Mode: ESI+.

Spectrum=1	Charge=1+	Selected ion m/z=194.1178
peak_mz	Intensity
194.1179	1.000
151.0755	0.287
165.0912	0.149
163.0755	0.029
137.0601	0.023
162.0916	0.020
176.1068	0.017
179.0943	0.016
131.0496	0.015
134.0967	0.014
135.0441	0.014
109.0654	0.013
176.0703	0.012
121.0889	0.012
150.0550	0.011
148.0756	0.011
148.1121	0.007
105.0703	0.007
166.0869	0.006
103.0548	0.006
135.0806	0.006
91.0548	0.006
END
Main product ions: 165.0912 C10H13O2+, 163.0755 C10H11O2+, 151.0755 C9H11O2+. Ion formula C11H16NO2+; adduct and structure open. Likely class: Tetrahydroisoquinolines. Estimated probability 1.00. RT 1.2 min.

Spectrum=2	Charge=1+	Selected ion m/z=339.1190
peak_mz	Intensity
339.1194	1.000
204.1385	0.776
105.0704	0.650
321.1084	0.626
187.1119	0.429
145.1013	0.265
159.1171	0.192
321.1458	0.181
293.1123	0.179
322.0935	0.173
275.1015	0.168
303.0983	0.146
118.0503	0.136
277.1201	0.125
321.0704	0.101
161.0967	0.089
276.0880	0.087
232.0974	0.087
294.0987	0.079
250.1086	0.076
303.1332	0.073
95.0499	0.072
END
Fragments: 321.1084 C15H17N2O6+, 204.1385 C13H18NO+, 187.1119 C13H15O+, 105.0704 C8H9+. Ion C15H19N2O7+, likely [M+H]+ of C15H18N2O7; structure open. Estimated probability 0.83. RT 1.2 min.

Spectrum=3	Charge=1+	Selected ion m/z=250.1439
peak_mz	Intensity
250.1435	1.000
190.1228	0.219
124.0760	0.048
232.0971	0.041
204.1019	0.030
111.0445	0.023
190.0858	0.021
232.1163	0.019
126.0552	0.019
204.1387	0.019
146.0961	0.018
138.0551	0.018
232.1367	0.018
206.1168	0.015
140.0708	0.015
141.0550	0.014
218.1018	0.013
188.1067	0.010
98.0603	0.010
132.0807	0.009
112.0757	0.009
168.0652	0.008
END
Fragment formulas: 204.1019 C12H14NO2+, 190.1228 C12H16NO+, 124.0760 C7H10NO+. Ion formula C14H20NO3+; adduct and structure open. Estimated probability 0.98. RT 1.2 min.

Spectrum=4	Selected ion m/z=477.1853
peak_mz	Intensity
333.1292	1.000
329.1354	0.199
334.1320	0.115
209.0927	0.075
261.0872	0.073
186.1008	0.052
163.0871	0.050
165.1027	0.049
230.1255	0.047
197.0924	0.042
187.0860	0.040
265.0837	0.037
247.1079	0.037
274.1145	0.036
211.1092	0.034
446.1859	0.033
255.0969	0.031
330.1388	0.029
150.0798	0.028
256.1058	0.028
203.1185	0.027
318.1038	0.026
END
No annotation. RT 1.2 min.

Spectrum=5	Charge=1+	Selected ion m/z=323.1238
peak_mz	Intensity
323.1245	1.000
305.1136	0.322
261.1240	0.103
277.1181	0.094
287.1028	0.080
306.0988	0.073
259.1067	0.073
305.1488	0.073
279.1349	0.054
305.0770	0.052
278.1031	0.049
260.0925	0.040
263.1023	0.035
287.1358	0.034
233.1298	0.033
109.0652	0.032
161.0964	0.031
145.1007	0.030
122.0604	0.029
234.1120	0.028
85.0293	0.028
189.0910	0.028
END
Fragment formulas: 305.1136 C15H17N2O5+, 261.1240 C14H17N2O3+. Ion formula C15H19N2O6+; adduct and structure open. Estimated probability 0.99. RT 1.3 min.

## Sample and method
Source given for the study: environmental samples
Instrument: Q Exactive
Preparation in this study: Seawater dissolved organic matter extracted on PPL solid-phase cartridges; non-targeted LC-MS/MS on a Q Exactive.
Extract: PPL solid-phase extraction
Material: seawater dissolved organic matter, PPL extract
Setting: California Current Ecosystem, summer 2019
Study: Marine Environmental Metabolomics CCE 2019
